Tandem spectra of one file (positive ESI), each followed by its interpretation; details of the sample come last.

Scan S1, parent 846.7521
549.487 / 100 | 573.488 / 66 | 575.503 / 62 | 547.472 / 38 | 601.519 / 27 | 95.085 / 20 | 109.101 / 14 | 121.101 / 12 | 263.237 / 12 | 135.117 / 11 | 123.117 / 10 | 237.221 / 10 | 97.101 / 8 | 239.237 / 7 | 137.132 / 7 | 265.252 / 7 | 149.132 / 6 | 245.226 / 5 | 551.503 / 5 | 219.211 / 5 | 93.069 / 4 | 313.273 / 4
Lipid: TG 50:3 (C53H96O6, [M+NH4]+). RT 27.2 min.
Peak formulas, by exact mass: 93.069 C7H9+; 95.085 C7H11+; 97.101 C7H13+; 109.101 C8H13+; 121.101 C9H13+; 123.117 C9H15+; 135.117 C10H15+; 137.132 C10H17+; 149.132 C11H17+; 219.211 C16H27+; 237.221 C16H29O+; 239.237 C16H31O+; 245.226 C18H29+; 263.237 C18H31O+; 265.252 C18H33O+; 313.273 C19H37O3+; 547.472 C35H63O4+; 549.487 C35H65O4+; 551.503 C35H67O4+; 573.488 C37H65O4+; 575.503 C37H67O4+; 601.519 C39H69O4+

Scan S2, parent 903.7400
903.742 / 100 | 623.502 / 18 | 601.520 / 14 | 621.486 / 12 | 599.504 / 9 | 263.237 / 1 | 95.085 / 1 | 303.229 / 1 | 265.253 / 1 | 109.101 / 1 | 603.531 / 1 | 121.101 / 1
Ion C57H100NaO6+, likely [M+Na]+ of C57H100O6; structure open. (p = 0.95). RT 27.2 min.
Peak formulas, by exact mass: 95.085 C7H11+; 109.101 C8H13+; 121.101 C9H13+; 263.237 C18H31O+; 265.253 C18H33O+; 303.229 C18H32NaO2+; 599.504 C39H67O4+; 601.520 C39H69O4+; 903.742 C57H100NaO6+ precursor

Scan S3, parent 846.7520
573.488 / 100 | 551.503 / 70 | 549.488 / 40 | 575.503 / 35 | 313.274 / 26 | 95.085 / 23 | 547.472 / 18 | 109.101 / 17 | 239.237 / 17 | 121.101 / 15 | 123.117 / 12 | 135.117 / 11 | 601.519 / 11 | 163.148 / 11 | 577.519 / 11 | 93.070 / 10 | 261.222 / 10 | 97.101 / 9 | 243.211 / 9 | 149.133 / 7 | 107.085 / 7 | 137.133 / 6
triacylglycerol; TG 50:3; C53H96O6; [M+NH4]+. RT 27.4 min.
Peak formulas, by exact mass: 93.070 C7H9+; 95.085 C7H11+; 97.101 C7H13+; 107.085 C8H11+; 109.101 C8H13+; 121.101 C9H13+; 123.117 C9H15+; 135.117 C10H15+; 137.133 C10H17+; 149.133 C11H17+; 163.148 C12H19+; 239.237 C16H31O+; 243.211 C18H27+; 261.222 C18H29O+; 313.274 C19H37O3+; 547.472 C35H63O4+; 549.488 C35H65O4+; 551.503 C35H67O4+; 573.488 C37H65O4+; 575.503 C37H67O4+; 577.519 C37H69O4+; 601.519 C39H69O4+

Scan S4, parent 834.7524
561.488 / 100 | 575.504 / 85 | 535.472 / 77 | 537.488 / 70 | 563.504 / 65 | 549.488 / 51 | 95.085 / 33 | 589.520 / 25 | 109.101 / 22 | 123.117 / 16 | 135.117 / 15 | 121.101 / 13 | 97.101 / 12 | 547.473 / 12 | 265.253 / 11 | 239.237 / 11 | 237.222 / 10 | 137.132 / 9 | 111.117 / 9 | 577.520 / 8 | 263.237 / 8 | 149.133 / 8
Lipid: TG 49:2 (C52H96O6, [M+NH4]+). RT 27.4 min.
Peak formulas, by exact mass: 95.085 C7H11+; 97.101 C7H13+; 109.101 C8H13+; 111.117 C8H15+; 121.101 C9H13+; 123.117 C9H15+; 135.117 C10H15+; 137.132 C10H17+; 149.133 C11H17+; 237.222 C16H29O+; 239.237 C16H31O+; 263.237 C18H31O+; 265.253 C18H33O+; 535.472 C34H63O4+; 537.488 C34H65O4+; 547.473 C35H63O4+; 549.488 C35H65O4+; 561.488 C36H65O4+; 563.504 C36H67O4+; 575.504 C37H67O4+; 577.520 C37H69O4+; 589.520 C38H69O4+

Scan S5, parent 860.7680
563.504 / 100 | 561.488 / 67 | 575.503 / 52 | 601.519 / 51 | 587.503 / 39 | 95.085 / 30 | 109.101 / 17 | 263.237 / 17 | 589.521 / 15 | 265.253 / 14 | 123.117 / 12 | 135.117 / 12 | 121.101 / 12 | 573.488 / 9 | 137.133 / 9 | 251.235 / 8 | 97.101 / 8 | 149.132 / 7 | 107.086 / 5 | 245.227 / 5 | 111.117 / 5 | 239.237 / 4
[M+NH4]+ of TG 51:3, C54H98O6 (rule-based lipid annotation). RT 27.4 min.
Peak formulas, by exact mass: 95.085 C7H11+; 97.101 C7H13+; 107.086 C8H11+; 109.101 C8H13+; 111.117 C8H15+; 121.101 C9H13+; 123.117 C9H15+; 135.117 C10H15+; 137.133 C10H17+; 149.132 C11H17+; 239.237 C16H31O+; 245.227 C18H29+; 263.237 C18H31O+; 265.253 C18H33O+; 561.488 C36H65O4+; 563.504 C36H67O4+; 573.488 C37H65O4+; 575.503 C37H67O4+; 587.503 C38H67O4+; 589.521 C38H69O4+; 601.519 C39H69O4+

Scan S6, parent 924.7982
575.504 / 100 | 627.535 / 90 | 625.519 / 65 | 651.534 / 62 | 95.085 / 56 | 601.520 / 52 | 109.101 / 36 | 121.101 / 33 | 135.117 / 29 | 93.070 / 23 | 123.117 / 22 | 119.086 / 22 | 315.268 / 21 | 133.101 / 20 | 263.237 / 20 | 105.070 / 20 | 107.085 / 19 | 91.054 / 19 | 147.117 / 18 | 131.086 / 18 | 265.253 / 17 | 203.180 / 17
Lipid: TG 56:6 (C59H102O6, [M+NH4]+). RT 27.4 min.
Peak formulas, by exact mass: 91.054 C7H7+; 93.070 C7H9+; 95.085 C7H11+; 105.070 C8H9+; 107.085 C8H11+; 109.101 C8H13+; 119.086 C9H11+; 121.101 C9H13+; 123.117 C9H15+; 131.086 C10H11+; 133.101 C10H13+; 135.117 C10H15+; 147.117 C11H15+; 203.180 C15H23+; 263.237 C18H31O+; 265.253 C18H33O+; 315.268 C22H35O+; 575.504 C37H67O4+; 601.520 C39H69O4+; 625.519 C41H69O4+; 627.535 C41H71O4+; 651.534 C43H71O4+

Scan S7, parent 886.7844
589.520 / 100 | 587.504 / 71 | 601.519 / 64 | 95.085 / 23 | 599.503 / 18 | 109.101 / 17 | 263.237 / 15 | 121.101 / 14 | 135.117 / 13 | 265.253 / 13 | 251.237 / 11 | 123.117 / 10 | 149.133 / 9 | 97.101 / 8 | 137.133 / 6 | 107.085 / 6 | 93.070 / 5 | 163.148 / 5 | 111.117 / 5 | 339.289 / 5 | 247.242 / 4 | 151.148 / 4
triacylglycerol; TG 53:4; C56H100O6; [M+NH4]+. RT 27.4 min.
Peak formulas, by exact mass: 93.070 C7H9+; 95.085 C7H11+; 97.101 C7H13+; 107.085 C8H11+; 109.101 C8H13+; 111.117 C8H15+; 121.101 C9H13+; 123.117 C9H15+; 135.117 C10H15+; 137.133 C10H17+; 149.133 C11H17+; 151.148 C11H19+; 163.148 C12H19+; 247.242 C18H31+; 251.237 C17H31O+; 263.237 C18H31O+; 265.253 C18H33O+; 339.289 C21H39O3+; 587.504 C38H67O4+; 589.520 C38H69O4+; 599.503 C39H67O4+; 601.519 C39H69O4+

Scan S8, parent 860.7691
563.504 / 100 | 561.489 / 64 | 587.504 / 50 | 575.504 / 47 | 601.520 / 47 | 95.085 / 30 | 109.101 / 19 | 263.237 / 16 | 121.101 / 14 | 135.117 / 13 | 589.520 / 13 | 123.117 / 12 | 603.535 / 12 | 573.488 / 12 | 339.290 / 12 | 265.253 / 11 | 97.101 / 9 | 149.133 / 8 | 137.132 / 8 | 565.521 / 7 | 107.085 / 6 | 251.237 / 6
Level 3: TG 51:3 | C54H98O6 | [M+NH4]+. Only the total of carbons and double bonds is known. RT 27.5 min.
Peak formulas, by exact mass: 95.085 C7H11+; 97.101 C7H13+; 107.085 C8H11+; 109.101 C8H13+; 121.101 C9H13+; 123.117 C9H15+; 135.117 C10H15+; 137.132 C10H17+; 149.133 C11H17+; 251.237 C17H31O+; 263.237 C18H31O+; 265.253 C18H33O+; 339.290 C21H39O3+; 561.489 C36H65O4+; 563.504 C36H67O4+; 565.521 C36H69O4+; 573.488 C37H65O4+; 575.504 C37H67O4+; 587.504 C38H67O4+; 589.520 C38H69O4+; 601.520 C39H69O4+; 603.535 C39H71O4+

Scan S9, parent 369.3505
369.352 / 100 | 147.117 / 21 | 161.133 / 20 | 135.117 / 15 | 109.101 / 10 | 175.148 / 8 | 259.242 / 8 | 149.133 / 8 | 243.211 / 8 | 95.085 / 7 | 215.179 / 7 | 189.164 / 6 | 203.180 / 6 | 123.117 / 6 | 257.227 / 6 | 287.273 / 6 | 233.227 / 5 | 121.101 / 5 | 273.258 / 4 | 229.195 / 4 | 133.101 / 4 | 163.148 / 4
Ion formula C27H45+; adduct and structure open. (p = 1.00). RT 27.5 min.
Peak formulas, by exact mass: 95.085 C7H11+; 109.101 C8H13+; 121.101 C9H13+; 123.117 C9H15+; 133.101 C10H13+; 135.117 C10H15+; 147.117 C11H15+; 149.133 C11H17+; 161.133 C12H17+; 163.148 C12H19+; 175.148 C13H19+; 189.164 C14H21+; 203.180 C15H23+; 215.179 C16H23+; 229.195 C17H25+; 233.227 C17H29+; 243.211 C18H27+; 257.227 C19H29+; 259.242 C19H31+; 273.258 C20H33+ (loss of C7H12); 287.273 C21H35+ (loss of C6H10); 369.352 C27H45+ precursor

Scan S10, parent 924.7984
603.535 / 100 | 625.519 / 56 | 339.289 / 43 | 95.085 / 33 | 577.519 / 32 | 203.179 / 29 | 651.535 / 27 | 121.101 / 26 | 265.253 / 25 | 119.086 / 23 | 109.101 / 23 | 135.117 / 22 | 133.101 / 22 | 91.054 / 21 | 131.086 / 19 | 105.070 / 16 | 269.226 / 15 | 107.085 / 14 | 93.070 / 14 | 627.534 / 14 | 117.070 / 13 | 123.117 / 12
triacylglycerol; TG 56:6; C59H102O6; [M+NH4]+. RT 27.5 min.
Peak formulas, by exact mass: 91.054 C7H7+; 93.070 C7H9+; 95.085 C7H11+; 105.070 C8H9+; 107.085 C8H11+; 109.101 C8H13+; 117.070 C9H9+; 119.086 C9H11+; 121.101 C9H13+; 123.117 C9H15+; 131.086 C10H11+; 133.101 C10H13+; 135.117 C10H15+; 203.179 C15H23+; 265.253 C18H33O+; 269.226 C20H29+; 339.289 C21H39O3+; 577.519 C37H69O4+; 603.535 C39H71O4+; 625.519 C41H69O4+; 627.534 C41H71O4+; 651.535 C43H71O4+

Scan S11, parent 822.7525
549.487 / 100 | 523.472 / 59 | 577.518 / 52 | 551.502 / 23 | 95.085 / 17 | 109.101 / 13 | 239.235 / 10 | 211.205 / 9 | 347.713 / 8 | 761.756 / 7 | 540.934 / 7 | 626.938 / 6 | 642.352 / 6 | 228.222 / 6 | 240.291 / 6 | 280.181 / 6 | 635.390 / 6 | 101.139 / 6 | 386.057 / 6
[M+NH4]+ of TG 48:1, C51H96O6 (rule-based lipid annotation). RT 27.5 min.
Peak formulas, by exact mass: 95.085 C7H11+; 109.101 C8H13+; 211.205 C14H27O+; 523.472 C33H63O4+; 549.487 C35H65O4+; 551.502 C35H67O4+; 577.518 C37H69O4+

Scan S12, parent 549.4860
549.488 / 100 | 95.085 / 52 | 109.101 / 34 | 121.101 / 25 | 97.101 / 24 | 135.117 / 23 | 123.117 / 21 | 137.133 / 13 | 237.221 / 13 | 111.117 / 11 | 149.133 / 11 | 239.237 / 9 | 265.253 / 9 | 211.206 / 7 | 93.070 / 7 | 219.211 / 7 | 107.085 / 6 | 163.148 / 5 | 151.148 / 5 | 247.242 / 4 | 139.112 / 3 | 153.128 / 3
Ion formula C35H65O4+; adduct and structure open. (p = 0.99). RT 27.6 min.
Peak formulas, by exact mass: 93.070 C7H9+; 95.085 C7H11+; 97.101 C7H13+; 107.085 C8H11+; 109.101 C8H13+; 111.117 C8H15+; 121.101 C9H13+; 123.117 C9H15+; 135.117 C10H15+; 137.133 C10H17+; 139.112 C9H15O+; 149.133 C11H17+; 151.148 C11H19+; 153.128 C10H17O+; 163.148 C12H19+; 211.206 C14H27O+; 219.211 C16H27+; 237.221 C16H29O+; 239.237 C16H31O+; 247.242 C18H31+; 265.253 C18H33O+; 549.488 C35H65O4+ precursor

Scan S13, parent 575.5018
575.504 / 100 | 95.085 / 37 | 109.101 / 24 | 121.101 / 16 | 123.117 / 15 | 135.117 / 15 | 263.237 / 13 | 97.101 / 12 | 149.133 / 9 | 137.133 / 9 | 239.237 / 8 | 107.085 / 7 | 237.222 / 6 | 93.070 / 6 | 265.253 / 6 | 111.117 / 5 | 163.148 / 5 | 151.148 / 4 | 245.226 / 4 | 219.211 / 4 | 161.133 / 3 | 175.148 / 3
Ion formula C37H67O4+; adduct and structure open. Likely class: Glycerolipids. (p = 0.99). RT 27.6 min.
Peak formulas, by exact mass: 93.070 C7H9+; 95.085 C7H11+; 97.101 C7H13+; 107.085 C8H11+; 109.101 C8H13+; 111.117 C8H15+; 121.101 C9H13+; 123.117 C9H15+; 135.117 C10H15+; 137.133 C10H17+; 149.133 C11H17+; 151.148 C11H19+; 161.133 C12H17+; 163.148 C12H19+; 175.148 C13H19+; 219.211 C16H27+; 237.222 C16H29O+; 239.237 C16H31O+; 245.226 C18H29+; 263.237 C18H31O+; 265.253 C18H33O+; 575.504 C37H67O4+ precursor

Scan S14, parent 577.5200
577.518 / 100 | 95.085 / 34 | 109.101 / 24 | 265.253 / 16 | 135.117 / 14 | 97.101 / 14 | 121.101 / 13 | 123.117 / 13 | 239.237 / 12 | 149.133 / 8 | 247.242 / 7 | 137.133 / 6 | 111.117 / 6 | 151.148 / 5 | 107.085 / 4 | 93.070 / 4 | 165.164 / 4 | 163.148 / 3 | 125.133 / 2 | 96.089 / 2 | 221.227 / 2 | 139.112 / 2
Ion formula C37H69O4+; adduct and structure open. (p = 1.00). RT 27.7 min.
Peak formulas, by exact mass: 93.070 C7H9+; 95.085 C7H11+; 97.101 C7H13+; 107.085 C8H11+; 109.101 C8H13+; 111.117 C8H15+; 121.101 C9H13+; 123.117 C9H15+; 125.133 C9H17+; 135.117 C10H15+; 137.133 C10H17+; 139.112 C9H15O+; 149.133 C11H17+; 151.148 C11H19+; 163.148 C12H19+; 165.164 C12H21+; 221.227 C16H29+; 239.237 C16H31O+; 247.242 C18H31+; 265.253 C18H33O+; 577.518 C37H69O4+ precursor

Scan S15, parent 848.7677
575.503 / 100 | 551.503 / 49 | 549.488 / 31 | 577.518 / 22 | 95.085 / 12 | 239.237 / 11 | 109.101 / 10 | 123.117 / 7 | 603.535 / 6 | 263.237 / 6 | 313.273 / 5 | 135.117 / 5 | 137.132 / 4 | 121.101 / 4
[M+NH4]+ of TG 50:2, C53H98O6 (rule-based lipid annotation). RT 27.7 min.
Peak formulas, by exact mass: 95.085 C7H11+; 109.101 C8H13+; 121.101 C9H13+; 123.117 C9H15+; 135.117 C10H15+; 137.132 C10H17+; 239.237 C16H31O+; 263.237 C18H31O+; 313.273 C19H37O3+; 549.488 C35H65O4+; 551.503 C35H67O4+; 575.503 C37H67O4+; 577.518 C37H69O4+; 603.535 C39H71O4+

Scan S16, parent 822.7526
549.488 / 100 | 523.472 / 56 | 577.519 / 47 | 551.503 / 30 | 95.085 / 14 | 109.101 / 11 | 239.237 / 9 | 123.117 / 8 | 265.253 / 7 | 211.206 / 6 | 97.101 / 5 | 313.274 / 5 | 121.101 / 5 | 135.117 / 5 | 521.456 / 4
Lipid: TG 48:1 (C51H96O6, [M+NH4]+). RT 27.7 min.
Peak formulas, by exact mass: 95.085 C7H11+; 97.101 C7H13+; 109.101 C8H13+; 121.101 C9H13+; 123.117 C9H15+; 135.117 C10H15+; 211.206 C14H27O+; 239.237 C16H31O+; 265.253 C18H33O+; 313.274 C19H37O3+; 521.456 C33H61O4+; 523.472 C33H63O4+; 549.488 C35H65O4+; 551.503 C35H67O4+; 577.519 C37H69O4+

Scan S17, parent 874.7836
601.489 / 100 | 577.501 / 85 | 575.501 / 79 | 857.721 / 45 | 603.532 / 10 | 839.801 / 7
[M+NH4]+ of TG 52:3, C55H100O6 (rule-based lipid annotation). RT 27.8 min.
Peak formulas, by exact mass: 575.501 C37H67O4+; 603.532 C39H71O4+

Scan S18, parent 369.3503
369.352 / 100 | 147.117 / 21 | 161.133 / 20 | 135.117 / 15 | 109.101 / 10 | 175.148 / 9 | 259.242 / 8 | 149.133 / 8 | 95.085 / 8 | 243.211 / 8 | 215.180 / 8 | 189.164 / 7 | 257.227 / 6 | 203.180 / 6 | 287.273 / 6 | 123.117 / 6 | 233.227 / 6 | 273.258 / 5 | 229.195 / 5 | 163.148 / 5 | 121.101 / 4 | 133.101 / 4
Ion formula C27H45+; adduct and structure open. (p = 1.00). RT 27.8 min.
Peak formulas, by exact mass: 95.085 C7H11+; 109.101 C8H13+; 121.101 C9H13+; 123.117 C9H15+; 133.101 C10H13+; 135.117 C10H15+; 147.117 C11H15+; 149.133 C11H17+; 161.133 C12H17+; 163.148 C12H19+; 175.148 C13H19+; 189.164 C14H21+; 203.180 C15H23+; 215.180 C16H23+; 229.195 C17H25+; 233.227 C17H29+; 243.211 C18H27+; 257.227 C19H29+; 259.242 C19H31+; 273.258 C20H33+ (loss of C7H12); 287.273 C21H35+ (loss of C6H10); 369.352 C27H45+ precursor

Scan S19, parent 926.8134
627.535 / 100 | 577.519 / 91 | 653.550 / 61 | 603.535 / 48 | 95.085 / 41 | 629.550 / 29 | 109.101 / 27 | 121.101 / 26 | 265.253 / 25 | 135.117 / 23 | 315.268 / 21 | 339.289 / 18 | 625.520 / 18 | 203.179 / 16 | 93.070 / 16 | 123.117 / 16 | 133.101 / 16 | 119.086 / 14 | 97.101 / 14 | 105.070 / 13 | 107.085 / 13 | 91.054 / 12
Level 3: TG 56:5 | C59H104O6 | [M+NH4]+. Sum composition; the individual chains are not resolved. RT 27.8 min.
Peak formulas, by exact mass: 91.054 C7H7+; 93.070 C7H9+; 95.085 C7H11+; 97.101 C7H13+; 105.070 C8H9+; 107.085 C8H11+; 109.101 C8H13+; 119.086 C9H11+; 121.101 C9H13+; 123.117 C9H15+; 133.101 C10H13+; 135.117 C10H15+; 203.179 C15H23+; 265.253 C18H33O+; 315.268 C22H35O+; 339.289 C21H39O3+; 577.519 C37H69O4+; 603.535 C39H71O4+; 625.520 C41H69O4+; 627.535 C41H71O4+; 629.550 C41H73O4+; 653.550 C43H73O4+

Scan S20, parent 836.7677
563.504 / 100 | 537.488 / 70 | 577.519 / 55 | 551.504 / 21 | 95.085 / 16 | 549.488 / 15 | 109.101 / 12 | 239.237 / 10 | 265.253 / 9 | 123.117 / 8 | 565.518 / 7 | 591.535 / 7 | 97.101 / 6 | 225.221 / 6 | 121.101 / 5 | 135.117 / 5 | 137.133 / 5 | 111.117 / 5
Lipid: TG 49:1 (C52H98O6, [M+NH4]+). RT 27.8 min.
Peak formulas, by exact mass: 95.085 C7H11+; 97.101 C7H13+; 109.101 C8H13+; 111.117 C8H15+; 121.101 C9H13+; 123.117 C9H15+; 135.117 C10H15+; 137.133 C10H17+; 225.221 C15H29O+; 239.237 C16H31O+; 265.253 C18H33O+; 537.488 C34H65O4+; 549.488 C35H65O4+; 551.504 C35H67O4+; 563.504 C36H67O4+; 565.518 C36H69O4+; 577.519 C37H69O4+; 591.535 C38H71O4+

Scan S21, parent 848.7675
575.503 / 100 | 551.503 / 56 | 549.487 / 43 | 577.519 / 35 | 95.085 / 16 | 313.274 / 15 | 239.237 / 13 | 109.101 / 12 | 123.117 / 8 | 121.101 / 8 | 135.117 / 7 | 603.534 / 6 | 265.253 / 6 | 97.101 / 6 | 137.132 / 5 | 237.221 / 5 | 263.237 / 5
Level 3: TG 50:2 | C53H98O6 | [M+NH4]+. RT 27.9 min.
Peak formulas, by exact mass: 95.085 C7H11+; 97.101 C7H13+; 109.101 C8H13+; 121.101 C9H13+; 123.117 C9H15+; 135.117 C10H15+; 137.132 C10H17+; 237.221 C16H29O+; 239.237 C16H31O+; 263.237 C18H31O+; 265.253 C18H33O+; 313.274 C19H37O3+; 549.487 C35H65O4+; 551.503 C35H67O4+; 575.503 C37H67O4+; 577.519 C37H69O4+; 603.534 C39H71O4+

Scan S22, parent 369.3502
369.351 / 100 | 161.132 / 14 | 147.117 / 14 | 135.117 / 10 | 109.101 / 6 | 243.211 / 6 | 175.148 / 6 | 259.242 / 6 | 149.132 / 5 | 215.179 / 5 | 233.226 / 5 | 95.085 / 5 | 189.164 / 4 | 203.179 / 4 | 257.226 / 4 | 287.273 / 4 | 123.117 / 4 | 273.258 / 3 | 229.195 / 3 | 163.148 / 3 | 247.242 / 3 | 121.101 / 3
Ion formula C27H45+; adduct and structure open. (p = 1.00). RT 27.9 min.
Peak formulas, by exact mass: 95.085 C7H11+; 109.101 C8H13+; 121.101 C9H13+; 123.117 C9H15+; 135.117 C10H15+; 147.117 C11H15+; 149.132 C11H17+; 161.132 C12H17+; 163.148 C12H19+; 175.148 C13H19+; 189.164 C14H21+; 203.179 C15H23+; 215.179 C16H23+; 229.195 C17H25+; 233.226 C17H29+; 243.211 C18H27+; 247.242 C18H31+; 257.226 C19H29+; 259.242 C19H31+; 273.258 C20H33+ (loss of C7H12); 287.273 C21H35+ (loss of C6H10); 369.351 C27H45+ precursor

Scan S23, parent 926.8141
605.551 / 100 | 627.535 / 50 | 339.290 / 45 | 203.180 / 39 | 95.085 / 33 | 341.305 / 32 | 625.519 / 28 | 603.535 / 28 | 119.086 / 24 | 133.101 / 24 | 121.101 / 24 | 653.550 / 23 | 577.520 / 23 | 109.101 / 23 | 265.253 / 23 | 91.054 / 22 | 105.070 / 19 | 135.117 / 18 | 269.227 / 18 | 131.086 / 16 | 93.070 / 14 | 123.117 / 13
Level 3: TG 56:5 | C59H104O6 | [M+NH4]+. RT 27.9 min.
Peak formulas, by exact mass: 91.054 C7H7+; 93.070 C7H9+; 95.085 C7H11+; 105.070 C8H9+; 109.101 C8H13+; 119.086 C9H11+; 121.101 C9H13+; 123.117 C9H15+; 131.086 C10H11+; 133.101 C10H13+; 135.117 C10H15+; 203.180 C15H23+; 265.253 C18H33O+; 269.227 C20H29+; 339.290 C21H39O3+; 341.305 C21H41O3+; 577.520 C37H69O4+; 603.535 C39H71O4+; 605.551 C39H73O4+; 625.519 C41H69O4+; 627.535 C41H71O4+; 653.550 C43H73O4+

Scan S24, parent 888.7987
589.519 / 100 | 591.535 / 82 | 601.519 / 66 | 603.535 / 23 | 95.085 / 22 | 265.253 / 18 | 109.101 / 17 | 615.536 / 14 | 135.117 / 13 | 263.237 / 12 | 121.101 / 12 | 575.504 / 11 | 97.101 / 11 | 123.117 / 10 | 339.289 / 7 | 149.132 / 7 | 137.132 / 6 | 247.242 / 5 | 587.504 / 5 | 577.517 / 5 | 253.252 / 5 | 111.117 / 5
[M+NH4]+ of TG 53:3, C56H102O6 (rule-based lipid annotation). RT 27.9 min.
Peak formulas, by exact mass: 95.085 C7H11+; 97.101 C7H13+; 109.101 C8H13+; 111.117 C8H15+; 121.101 C9H13+; 123.117 C9H15+; 135.117 C10H15+; 137.132 C10H17+; 149.132 C11H17+; 247.242 C18H31+; 253.252 C17H33O+; 263.237 C18H31O+; 265.253 C18H33O+; 339.289 C21H39O3+; 575.504 C37H67O4+; 577.517 C37H69O4+; 587.504 C38H67O4+; 589.519 C38H69O4+; 591.535 C38H71O4+; 601.519 C39H69O4+; 603.535 C39H71O4+; 615.536 C40H71O4+

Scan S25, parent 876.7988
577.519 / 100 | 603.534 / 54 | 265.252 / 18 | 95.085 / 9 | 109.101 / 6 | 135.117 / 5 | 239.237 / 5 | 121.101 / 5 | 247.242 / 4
triacylglycerol; TG 52:2; C55H102O6; [M+NH4]+. Only the total of carbons and double bonds is known. RT 28.0 min.
Peak formulas, by exact mass: 95.085 C7H11+; 109.101 C8H13+; 121.101 C9H13+; 135.117 C10H15+; 239.237 C16H31O+; 247.242 C18H31+; 265.252 C18H33O+; 577.519 C37H69O4+; 603.534 C39H71O4+

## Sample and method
Acquired on: LTQ Velos ETD
Run type: pooled QC
Method: LC-MS/MS lipidomics positive mode
Dataset: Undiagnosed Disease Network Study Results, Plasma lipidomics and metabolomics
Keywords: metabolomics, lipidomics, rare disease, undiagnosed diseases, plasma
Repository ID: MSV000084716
